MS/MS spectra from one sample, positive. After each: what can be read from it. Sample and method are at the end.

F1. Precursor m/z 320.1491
70.065=999[C4H8N+] 88.075=71[C4H10NO+] 107.049=327[C7H7O+] 121.065=42[C8H9O+ (loss of C9H13NO4)] 130.086=394[C6H12NO2+ (loss of C11H10O3)] 149.060=49[C9H9O2+ (loss of C8H13NO3)] 191.070=15
Annotation?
Likely formula C17H21NO5 ([M+H]+, ion C17H22NO5+). Confidence 0.99. Eluted at 7.0 min.
Candidates for C17H21NO5 [M+H]+, with the chance of each: CC(=O)Oc1ccc(CCC(=O)N2CCC(OC(C)=O)C2)cc1 (in silico), p=17% | not listed, p=83%

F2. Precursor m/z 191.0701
55.934=111 79.054=511[C6H7+ (loss of C5H4O3)] 90.046=85 91.054=687[C7H7+ (loss of C4H4O3)] 92.062=168[C7H8+•] 95.049=232[C6H7O+ (loss of C5H4O2)] 102.046=143[C8H6+•] 103.054=564[C8H7+ (loss of C3H4O3)] 105.033=325[C7H5O+ (loss of C4H6O2)] 105.070=375[C8H9+ (loss of C3H2O3)] 116.966=161 118.041=244[C8H6O+•] 119.049=865[C8H7O+ (loss of C3H4O2)] 120.057=409[C8H8O+•] 132.057=825[C9H8O+•] 133.028=546[C8H5O2+ (loss of C3H6O)] 133.065=180[C9H9O+ (loss of C2H2O2)] 147.044=227[C9H7O2+ (loss of C2H4O)] 148.052=999[C9H8O2+•] 160.052=129[C10H8O2+•] 163.075=927[C10H11O2+ (loss of CO)] 191.070=85[C11H11O3+ (precursor)]
Which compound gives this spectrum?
The ion is C11H11O3+. Class: Cinnamic acids and derivatives. Confidence 1.00. Eluted at 7.0 min.

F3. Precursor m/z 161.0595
53.038=29 55.018=36 66.046=60 77.038=30 78.930=11 79.054=816[C6H7+ (loss of C4H2O2)] 89.038=40[C7H5+ (loss of C3H4O2)] 90.046=352[C7H6+•] 91.054=52[C7H7+ (loss of C3H2O2)] 92.025=26 95.049=403[C6H7O+ (loss of C4H2O)] 102.046=37 103.054=584[C8H7+ (loss of C2H2O2)] 105.045=16 105.070=228[C8H9+ (loss of C2O2)] 107.049=18 108.057=11 115.054=27 118.041=745[C8H6O+•] 119.049=12 133.065=999[C9H9O+ (loss of CO)] 161.060=53[C10H9O2+ (precursor)]
What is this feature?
The ion is C10H9O2+. Confidence 0.99. Eluted at 6.9 min.

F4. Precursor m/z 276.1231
70.065=20 84.044=78[C4H6NO+ (loss of C11H12O3)] 98.060=48[C5H8NO+ (loss of C10H10O3)] 103.054=14 105.070=18 119.049=16 132.057=16 133.065=19 147.044=15 148.052=55 151.075=58[C9H11O2+ (loss of C6H7NO2)] 160.052=35 161.059=12 162.031=12 163.075=288[C10H11O2+ (loss of C5H7NO2)] 175.039=20 176.047=30 190.026=66 191.070=999[C11H11O3+ (loss of C4H7NO)] 193.086=14 205.050=142[C11H9O4+ (loss of C4H9N)]
Identity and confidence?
The ion is C15H18NO4+. Confidence 1.00. Eluted at 7.0 min.

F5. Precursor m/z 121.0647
51.023=123[C4H3+ (loss of C4H6O)] 53.038=70[C4H5+ (loss of C4H4O)] 65.038=141[C5H5+ (loss of C3H4O)] 77.038=197[C6H5+ (loss of C2H4O)] 78.046=999[C6H6+•] 91.054=708[C7H7+ (loss of CH2O)] 93.069=38 95.049=880[C6H7O+ (loss of C2H2)] 103.054=53[C8H7+ (loss of H2O)] 106.041=73 116.867=19 121.065=669[C8H9O+ (precursor)]
Best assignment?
The ion is C8H9O+. Confidence 1.00. Eluted at 7.0 min.

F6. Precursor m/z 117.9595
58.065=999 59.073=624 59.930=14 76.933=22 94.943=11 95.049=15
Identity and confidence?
Unassigned. Eluted at 6.9 min.

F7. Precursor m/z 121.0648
51.023=94[C4H3+ (loss of C4H6O)] 53.038=86[C4H5+ (loss of C4H4O)] 65.038=121[C5H5+ (loss of C3H4O)] 77.038=194[C6H5+ (loss of C2H4O)] 78.046=999[C6H6+•] 79.054=47[C6H7+ (loss of C2H2O)] 91.054=715[C7H7+ (loss of CH2O)] 93.070=62[C7H9+ (loss of CO)] 95.049=817[C6H7O+ (loss of C2H2)] 103.054=100[C8H7+ (loss of H2O)] 105.044=30 105.070=33 106.041=42 121.065=727[C8H9O+ (precursor)]
What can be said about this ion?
The ion is C8H9O+. Confidence 1.00. Eluted at 6.8 min.

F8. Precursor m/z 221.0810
79.054=180[C6H7+ (loss of C6H6O4)] 91.054=234[C7H7+ (loss of C5H6O4)] 102.046=280[C8H6+•] 105.070=142[C8H9+ (loss of C4H4O4)] 107.049=267[C7H7O+ (loss of C5H6O3)] 118.041=143[C8H6O+•] 119.049=357[C8H7O+ (loss of C4H6O3)] 130.041=230[C9H6O+•] 131.049=176[C9H7O+ (loss of C3H6O3)] 132.057=197[C9H8O+•] 133.064=145[C9H9O+ (loss of C3H4O3)] 135.044=548[C8H7O2+ (loss of C4H6O2)] 147.044=999[C9H7O2+ (loss of C3H6O2)] 149.059=245[C9H9O2+ (loss of C3H4O2)] 161.059=159[C10H9O2+ (loss of C2H4O2)] 162.067=543[C10H10O2+•] 163.039=820[C9H7O3+ (loss of C3H6O)] 175.039=301[C10H7O3+ (loss of C2H6O)] 178.063=294[C10H10O3+•] 190.063=361[C11H10O3+•] 191.034=144[C10H7O4+ (loss of C2H6)] 193.085=214[C11H13O3+ (loss of CO)]
Which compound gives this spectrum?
The ion is C12H13O4+. Class: Cinnamic acids and derivatives. Confidence 1.00. Eluted at 6.9 min.

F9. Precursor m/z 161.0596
53.039=28 55.018=37 66.047=70 77.039=84[C6H5+ (loss of C4H4O2)] 78.931=27 79.054=847[C6H7+ (loss of C4H2O2)] 89.039=42[C7H5+ (loss of C3H4O2)] 90.047=340[C7H6+•] 91.055=54[C7H7+ (loss of C3H2O2)] 92.026=26 95.050=359[C6H7O+ (loss of C4H2O)] 102.047=33 103.055=619[C8H7+ (loss of C2H2O2)] 105.045=11 105.070=246[C8H9+ (loss of C2O2)] 107.050=22 108.057=13 115.055=28 118.042=756[C8H6O+•] 119.050=13 133.065=999[C9H9O+ (loss of CO)] 161.061=45[C10H9O2+ (precursor)]
Which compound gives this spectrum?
The ion is C10H9O2+. Possibly formed in the source. Confidence 0.99. Eluted at 7.0 min.

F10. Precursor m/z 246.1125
55.934=10 56.049=15 82.028=52[C4H4NO+ (loss of C10H12O2)] 83.032=17 84.044=530[C4H6NO+ (loss of C10H10O2)] 96.961=11 98.060=999[C5H8NO+ (loss of C9H8O2)] 107.049=92[C7H7O+ (loss of C7H9NO2)] 114.972=11 121.065=305[C8H9O+ (loss of C6H7NO2)] 128.951=18 133.065=28 147.044=19 161.060=43[C10H9O2+ (loss of C4H7NO)] 182.030=17
Which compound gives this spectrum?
The ion is C14H16NO3+. Confidence 1.00. Eluted at 7.0 min.

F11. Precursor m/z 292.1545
69.070=29 70.065=106[C4H8N+] 86.096=105[C5H12N+] 91.054=33 98.060=288[C5H8NO+ (loss of C11H14O3)] 112.076=34 119.049=146[C8H7O+ (loss of C8H15NO3)] 133.065=15 147.044=204[C9H7O2+ (loss of C7H15NO2)] 162.067=25 163.039=12 165.091=26 167.070=23 175.039=348[C10H7O3+ (loss of C6H15NO)] 178.063=67 181.086=47[C10H13O3+ (loss of C6H9NO)] 190.099=14 191.034=94[C10H7O4+ (loss of C6H15N)] 193.086=18 206.057=814[C11H10O4+•] 207.065=276[C11H11O4+ (loss of C5H11N)] 221.081=999[C12H13O4+ (loss of C4H9N)]
What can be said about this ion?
The ion is C16H22NO4+. Class: Cinnamic acids and derivatives. Confidence 1.00. Eluted at 7.0 min.

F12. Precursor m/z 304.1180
91.054=175[C7H7+] 98.060=26 119.049=602[C8H7O+ (loss of C8H11NO4)] 129.034=12 147.044=858[C9H7O2+ (loss of C7H11NO3)] 148.048=12 151.039=21 157.039=31 162.877=18 175.039=999[C10H7O3+ (loss of C6H11NO2)] 176.043=28 179.035=19 179.070=27 180.888=57 190.872=55 207.065=448[C11H11O4+ (loss of C5H7NO)] 207.088=12 208.883=167 221.081=14 226.894=59
Annotation?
The ion is C16H18NO5+. Confidence 1.00. Eluted at 6.8 min.

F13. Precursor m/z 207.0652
65.038=44[C5H5+ (loss of C6H6O4)] 67.055=27 74.937=37 84.945=40 89.038=38 91.054=999[C7H7+ (loss of C4H4O4)] 97.953=62 98.961=117 99.087=32 115.964=472 116.972=105 119.049=488[C8H7O+ (loss of C3H4O3)] 126.967=25 136.052=31 147.032=40 147.044=192[C9H7O2+ (loss of C2H4O2)] 150.078=24
Annotation?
The ion is C11H11O4+. Confidence 1.00. Eluted at 7.0 min.
Candidates, with the chance of each: Sinapic acid, COc1cc(C=CC(=O)O)cc(OC)c1O as [M+H-H2O]+, p=30% | 3-(4-hydroxy-3,5-dimethoxyphenyl)prop-2-ynal, COc1cc(C#CC=O)cc(OC)c1O as [M+H]+, p=6% | not listed, p=64%

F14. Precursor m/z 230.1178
54.034=16 55.054=15 56.049=13 67.054=43[C5H7+ (loss of C9H9NO2)] 68.049=19 82.028=80[C4H4NO+ (loss of C10H12O)] 82.065=81[C5H8N+ (loss of C9H8O2)] 84.081=110[C5H10N+ (loss of C9H6O2)] 91.054=62[C7H7+ (loss of C7H9NO2)] 96.044=32 103.054=18 110.060=154[C6H8NO+ (loss of C8H8O)] 119.049=290[C8H7O+ (loss of C6H9NO)] 131.049=28 133.065=41[C9H9O+ (loss of C5H7NO)] 147.044=999[C9H7O2+ (loss of C5H9N)] 161.060=70[C10H9O2+ (loss of C4H7N)]
What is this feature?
The ion is C14H16NO2+. Class: Cinnamic acids and derivatives. Confidence 1.00. Eluted at 7.1 min.

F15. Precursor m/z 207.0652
65.038=52[C5H5+ (loss of C6H6O4)] 74.937=27 79.054=31 82.028=25 84.945=28 89.038=38 91.054=999[C7H7+ benzyl/tropylium] 95.085=24 97.953=32 98.961=78 105.070=63[C8H9+ (loss of C3H2O4)] 115.964=266 116.972=63 118.041=25 119.049=455[C8H7O+ (loss of C3H4O3)] 132.020=27 135.044=26 136.052=30 147.044=197[C9H7O2+ coumaroyl acylium] 149.023=34 151.075=76[C9H11O2+ (loss of C2O2)] 164.046=25
Which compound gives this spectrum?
C11H12O5, seen as [M+H-H2O]+; assigned to Sinapic acid, COc1cc(C=CC(=O)O)cc(OC)c1O. Class: Cinnamic acids and derivatives. Confidence 0.90. Eluted at 7.1 min.
Candidates for C11H12O5 [M+H-H2O]+, with the chance of each: Sinapic acid, COc1cc(C=CC(=O)O)cc(OC)c1O, p=90% | not listed, p=10%

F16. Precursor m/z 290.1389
69.070=83[C5H9+] 79.054=15 82.029=24 84.080=48[C5H10N+] 91.054=58[C7H7+ (loss of C9H13NO4)] 102.055=13 112.076=98[C6H10NO+ (loss of C10H10O3)] 119.049=233[C8H7O+ (loss of C8H13NO3)] 120.052=15 121.065=135[C8H9O+ (loss of C8H11NO3)] 133.065=205[C9H9O+ (loss of C7H11NO3)] 147.044=863[C9H7O2+ (loss of C7H13NO2)] 148.047=83 149.049=54 161.059=999[C10H9O2+ (loss of C6H11NO2)] 162.031=25 165.055=14 175.039=38 190.026=180[C10H6O4+•] 191.068=17 205.049=495[C11H9O4+ (loss of C5H11N)] 205.072=15
Which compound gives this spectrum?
The ion is C16H20NO4+. Confidence 1.00. Eluted at 7.0 min.

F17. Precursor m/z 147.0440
64.927=250 65.038=172[C5H5+ (loss of C4H2O2)] 77.039=12 79.054=23 83.068=19 91.054=999[C7H7+ (loss of C2O2)] 95.049=10 101.078=13 105.069=10 105.954=32 119.049=283[C8H7O+ (loss of CO)] 123.964=17 132.068=10 147.044=23[C9H7O2+ (precursor)]
Identity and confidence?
The ion is C9H7O2+. Possibly formed in the source. Confidence 1.00. May be an in-source fragment of F11. Eluted at 7.0 min.

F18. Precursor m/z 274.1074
84.044=451[C4H6NO+ (loss of C11H10O3)] 89.038=81[C7H5+ (loss of C8H11NO4)] 95.049=24 98.060=32 107.049=48[C7H7O+ (loss of C8H9NO3)] 117.033=351[C8H5O+ (loss of C7H11NO3)] 121.065=39 145.028=999[C9H5O2+ (loss of C6H11NO2)] 149.060=109[C9H9O2+ (loss of C6H7NO2)] 155.911=25 177.055=769[C10H9O3+ (loss of C5H7NO)] 190.024=24 191.070=61[C11H11O3+ (loss of C4H5NO)] 197.768=24 220.864=23
What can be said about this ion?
The ion is C15H16NO4+. Confidence 0.98. Eluted at 6.9 min.
Candidates for C15H17NO5 [M+H-H2O]+, with the chance of each: COc1cc(C=CC(=O)O)ccc1OC(=O)C1CCCN1, p=27% | COc1cc(C=CC(=O)N2CCCC2C(=O)O)ccc1O, p=18% | not listed, p=55%

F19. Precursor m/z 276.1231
70.065=127[C4H8N+] 72.081=19 82.029=169[C4H4NO+ (loss of C11H14O3)] 98.060=454[C5H8NO+ (loss of C10H10O3)] 100.039=26 107.049=162[C7H7O+ (loss of C8H11NO3)] 119.049=41[C8H7O+ (loss of C7H11NO3)] 121.065=19 131.050=30 147.044=95[C9H7O2+ (loss of C6H11NO2)] 147.081=16 149.060=32 161.060=62[C10H9O2+ (loss of C5H9NO2)] 162.031=76 165.055=22 175.039=129[C10H7O3+ (loss of C5H11NO)] 175.075=17 180.888=38 190.026=506[C10H6O4+•] 205.049=999[C11H9O4+ (loss of C4H9N)] 208.882=40 276.122=17[C15H18NO4+ (precursor)]
Which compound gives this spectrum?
The ion is C15H18NO4+. Confidence 1.00. Eluted at 6.9 min.

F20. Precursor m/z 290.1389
67.054=34 68.049=38 82.029=62[C4H4NO+] 82.065=63[C5H8N+] 84.081=52[C5H10N+] 91.054=144[C7H7+ (loss of C9H13NO4)] 96.044=81[C5H6NO+ (loss of C11H14O3)] 110.060=157[C6H8NO+ (loss of C10H12O3)] 119.049=609[C8H7O+ (loss of C8H13NO3)] 133.065=176[C9H9O+ (loss of C7H11NO3)] 147.044=746[C9H7O2+ (loss of C7H13NO2)] 161.060=906[C10H9O2+ (loss of C6H11NO2)] 162.068=58 175.039=999[C10H7O3+ (loss of C6H13NO)] 178.063=50 190.062=242[C11H10O3+•] 191.034=63[C10H7O4+ (loss of C6H13N)] 192.042=52 193.086=175[C11H13O3+ (loss of C5H7NO)] 206.057=82 207.065=536[C11H11O4+ (loss of C5H9N)] 221.081=334[C12H13O4+ (loss of C4H7N)]
What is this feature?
Likely formula C16H19NO4 ([M+H]+, ion C16H20NO4+). Class: Cinnamic acids and derivatives. Confidence 0.85. Eluted at 7.1 min.
Candidates for C16H19NO4 [M+H]+, with the chance of each: COc1cc(C=CC(=O)N2C=CCCC2)cc(OC)c1O (in silico), p=16% | not listed, p=84%

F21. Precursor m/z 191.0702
55.934=266 79.054=508[C6H7+ (loss of C5H4O3)] 91.054=675[C7H7+ (loss of C4H4O3)] 92.062=186[C7H8+•] 95.049=227[C6H7O+ (loss of C5H4O2)] 98.955=129 102.046=122[C8H6+•] 103.054=643[C8H7+ (loss of C3H4O3)] 105.033=325[C7H5O+ (loss of C4H6O2)] 105.069=330[C8H9+ (loss of C3H2O3)] 116.966=234 118.041=234[C8H6O+•] 119.049=752[C8H7O+ (loss of C3H4O2)] 120.057=411[C8H8O+•] 132.057=882[C9H8O+•] 133.028=563[C8H5O2+ (loss of C3H6O)] 133.065=168[C9H9O+ (loss of C2H2O2)] 139.982=105 147.044=229[C9H7O2+ (loss of C2H4O)] 148.052=999[C9H8O2+•] 163.075=854[C10H11O2+ (loss of CO)] 191.070=111[C11H11O3+ (precursor)]
Which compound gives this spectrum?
The ion is C11H11O3+. Class: Cinnamic acids and derivatives. Possibly formed in the source. Confidence 1.00. Eluted at 6.9 min.

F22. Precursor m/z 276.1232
70.065=125[C4H8N+] 72.081=14 91.055=14 98.060=491[C5H8NO+ (loss of C10H10O3)] 100.075=43[C5H10NO+ (loss of C10H8O3)] 103.054=19 105.072=13 119.049=50[C8H7O+ (loss of C7H11NO3)] 121.065=59[C8H9O+ (loss of C7H9NO3)] 131.049=77[C9H7O+ (loss of C6H11NO3)] 137.060=16 147.044=76[C9H7O2+ (loss of C6H11NO2)] 162.031=72 165.055=14 175.039=123[C10H7O3+ (loss of C5H11NO)] 180.888=52 190.026=463[C10H6O4+•] 190.871=14 205.050=999[C11H9O4+ (loss of C4H9N)] 208.883=43 226.892=13 276.122=20[C15H18NO4+ (precursor)]
Identity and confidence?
Likely formula C15H17NO4 ([M+H]+, ion C15H18NO4+). Confidence 0.99. Eluted at 6.9 min.
Candidates for C15H17NO4 [M+H]+, with the chance of each: COc1cc2c(cc1C=CC(=O)N1CCCC1)OCO2, p=49% | COc1cc(C=CC(=O)N2CCCC2)cc2c1OCO2, p=5% | not listed, p=46%

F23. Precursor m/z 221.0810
79.054=196[C6H7+ (loss of C6H6O4)] 91.054=246[C7H7+ (loss of C5H6O4)] 102.046=279[C8H6+•] 104.062=151[C8H8+•] 107.049=252[C7H7O+ (loss of C5H6O3)] 118.041=163[C8H6O+•] 119.049=364[C8H7O+ (loss of C4H6O3)] 130.041=310[C9H6O+•] 131.049=188[C9H7O+ (loss of C3H6O3)] 132.057=313[C9H8O+•] 135.044=440[C8H7O2+ (loss of C4H6O2)] 147.044=999[C9H7O2+ (loss of C3H6O2)] 149.060=192[C9H9O2+ (loss of C3H4O2)] 160.052=240[C10H8O2+•] 161.060=175[C10H9O2+ (loss of C2H4O2)] 162.068=501[C10H10O2+•] 163.039=868[C9H7O3+ (loss of C3H6O)] 175.039=360[C10H7O3+ (loss of C2H6O)] 178.063=365[C10H10O3+•] 190.063=422[C11H10O3+•] 191.034=193[C10H7O4+ (loss of C2H6)] 193.086=211[C11H13O3+ (loss of CO)]
Which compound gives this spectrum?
The ion is C12H13O4+. Class: Cinnamic acids and derivatives. Confidence 1.00. Eluted at 7.1 min.

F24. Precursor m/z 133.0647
51.023=35 53.038=51[C4H5+ (loss of C5H4O)] 55.018=37 65.038=37 66.046=139 77.038=205[C6H5+ (loss of C3H4O)] 79.054=703[C6H7+ (loss of C3H2O)] 89.002=79 89.038=275[C7H5+ (loss of C2H4O)] 90.046=999[C7H6+•] 91.054=98[C7H7+ (loss of C2H2O)] 92.025=106[C6H4O+•] 95.049=806[C6H7O+ (loss of C3H2)] 98.007=56 102.046=85 103.054=437[C8H7+ (loss of CH2O)] 105.070=178[C8H9+ (loss of CO)] 115.055=45[C9H7+ (loss of H2O)] 117.959=161 118.041=694[C8H6O+•] 119.049=42[C8H7O+ (loss of CH2)] 133.065=237[C9H9O+ (precursor)]
Identity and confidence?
The ion is C9H9O+. Class: Phenol ethers. Possibly formed in the source. Confidence 1.00. Co-elutes with F21, which gives this ion as a fragment: possibly formed in the source. Eluted at 6.9 min.

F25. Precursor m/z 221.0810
79.054=223[C6H7+ (loss of C6H6O4)] 91.054=320[C7H7+ (loss of C5H6O4)] 102.046=243[C8H6+•] 104.062=162[C8H8+•] 107.049=267[C7H7O+ (loss of C5H6O3)] 119.049=385[C8H7O+ (loss of C4H6O3)] 121.065=152[C8H9O+ (loss of C4H4O3)] 130.041=277[C9H6O+•] 131.049=236[C9H7O+ (loss of C3H6O3)] 132.057=302[C9H8O+•] 135.044=485[C8H7O2+ (loss of C4H6O2)] 147.044=917[C9H7O2+ (loss of C3H6O2)] 149.060=195[C9H9O2+ (loss of C3H4O2)] 160.052=229[C10H8O2+•] 161.060=214[C10H9O2+ (loss of C2H4O2)] 162.067=504[C10H10O2+•] 163.039=999[C9H7O3+ (loss of C3H6O)] 175.039=336[C10H7O3+ (loss of C2H6O)] 177.055=137[C10H9O3+ (loss of C2H4O)] 178.062=261[C10H10O3+•] 190.062=402[C11H10O3+•] 193.086=261[C11H13O3+ (loss of CO)]
Annotation?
The ion is C12H13O4+. Class: Cinnamic acids and derivatives. Confidence 1.00. Eluted at 7.0 min.

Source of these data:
Organism or sample type: Piper
Acquired on: Orbitrap ID-X
Preparation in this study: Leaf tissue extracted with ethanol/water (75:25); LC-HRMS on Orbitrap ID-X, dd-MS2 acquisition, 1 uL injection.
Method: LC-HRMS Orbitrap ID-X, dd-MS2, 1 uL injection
Material: leaf
Extract: ethanol/water 75:25
Title: Piper Plants LC-HRMS Screening
Keywords: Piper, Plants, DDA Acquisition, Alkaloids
